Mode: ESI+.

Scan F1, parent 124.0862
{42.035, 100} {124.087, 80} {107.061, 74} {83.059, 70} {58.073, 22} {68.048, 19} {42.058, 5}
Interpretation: Ion formula C6H10N3+; adduct and structure open.
Peak assignments: m/z 124.087 precursor; m/z 107.061 C6H7N2+ loss of NH3; m/z 83.059 C4H7N2+ loss of C2H3N; m/z 42.035 C2H4N+ loss of C4H6N2

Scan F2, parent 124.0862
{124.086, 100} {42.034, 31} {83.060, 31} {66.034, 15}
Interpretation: Ion formula C6H10N3+; adduct and structure open.
Peak assignments: m/z 124.086 precursor; m/z 83.060 C4H7N2+ loss of C2H3N; m/z 66.034 C4H4N+ loss of C2H6N2; m/z 42.034 C2H4N+ loss of C4H6N2

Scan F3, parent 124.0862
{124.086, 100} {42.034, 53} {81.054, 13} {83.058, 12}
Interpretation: Likely formula C6H9N3 ([M+H]+, ion C6H10N3+).
Peak assignments: m/z 124.086 precursor; m/z 42.034 C2H4N+ loss of C4H6N2
Chance of each structure for C6H9N3 [M+H]+: 2,4,6-trimethyl-1,3,5-triazine, Cc1nc(C)nc(C)n1, p=0.15; Cyanomethine, Cc1cc(N)nc(C)n1, p=0.09; 2,5-dimethylpyrimidin-4-amine, Cc1ncc(C)c(N)n1, p=0.03; something else, p=0.73

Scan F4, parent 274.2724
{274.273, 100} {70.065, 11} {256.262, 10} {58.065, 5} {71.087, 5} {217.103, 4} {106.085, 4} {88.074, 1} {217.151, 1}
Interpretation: Ion formula C16H36NO2+; adduct and structure open. Class: Fatty Acyls.
Peak assignments: m/z 274.273 precursor; m/z 256.262 C16H34NO+ loss of H2O; m/z 71.087 C5H11+

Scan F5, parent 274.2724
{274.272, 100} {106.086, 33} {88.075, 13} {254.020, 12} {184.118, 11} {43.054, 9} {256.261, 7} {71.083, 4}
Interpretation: Ion formula C16H36NO2+; adduct and structure open.
Peak assignments: m/z 274.272 precursor; m/z 256.261 C16H34NO+ loss of H2O; m/z 106.086 C4H12NO2+; m/z 88.075 C4H10NO+; m/z 43.054 C3H7+
Chance of each structure: Palmitic acid, CCCCCCCCCCCCCCCC(=O)O as [M+NH4]+, p=0.30; Lauryldiethanolamine, CCCCCCCCCCCCN(CCO)CCO as [M+H]+, p=0.20; something else, p=0.50

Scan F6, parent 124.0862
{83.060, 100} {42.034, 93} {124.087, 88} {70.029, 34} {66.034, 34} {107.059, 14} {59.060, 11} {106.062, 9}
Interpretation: Ion formula C6H10N3+; adduct and structure open.
Peak assignments: m/z 124.087 precursor; m/z 107.059 C6H7N2+ loss of NH3; m/z 83.060 C4H7N2+ loss of C2H3N; m/z 66.034 C4H4N+ loss of C2H6N2; m/z 59.060 C2H7N2+ loss of C4H3N; m/z 42.034 C2H4N+ loss of C4H6N2

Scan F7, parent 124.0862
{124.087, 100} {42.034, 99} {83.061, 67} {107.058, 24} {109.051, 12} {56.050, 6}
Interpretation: Ion formula C6H10N3+; adduct and structure open.
Peak assignments: m/z 124.087 precursor; m/z 83.061 C4H7N2+ loss of C2H3N; m/z 56.050 C3H6N+ loss of C3H4N2; m/z 42.034 C2H4N+ loss of C4H6N2

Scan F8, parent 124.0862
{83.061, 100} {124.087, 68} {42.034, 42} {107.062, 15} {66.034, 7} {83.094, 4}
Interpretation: Ion formula C6H10N3+; adduct and structure open.
Peak assignments: m/z 124.087 precursor; m/z 83.061 C4H7N2+ loss of C2H3N; m/z 66.034 C4H4N+ loss of C2H6N2; m/z 42.034 C2H4N+ loss of C4H6N2

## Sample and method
Organism: Homo sapiens
Instrument: 6545 Q-TOF LC/MS
Project: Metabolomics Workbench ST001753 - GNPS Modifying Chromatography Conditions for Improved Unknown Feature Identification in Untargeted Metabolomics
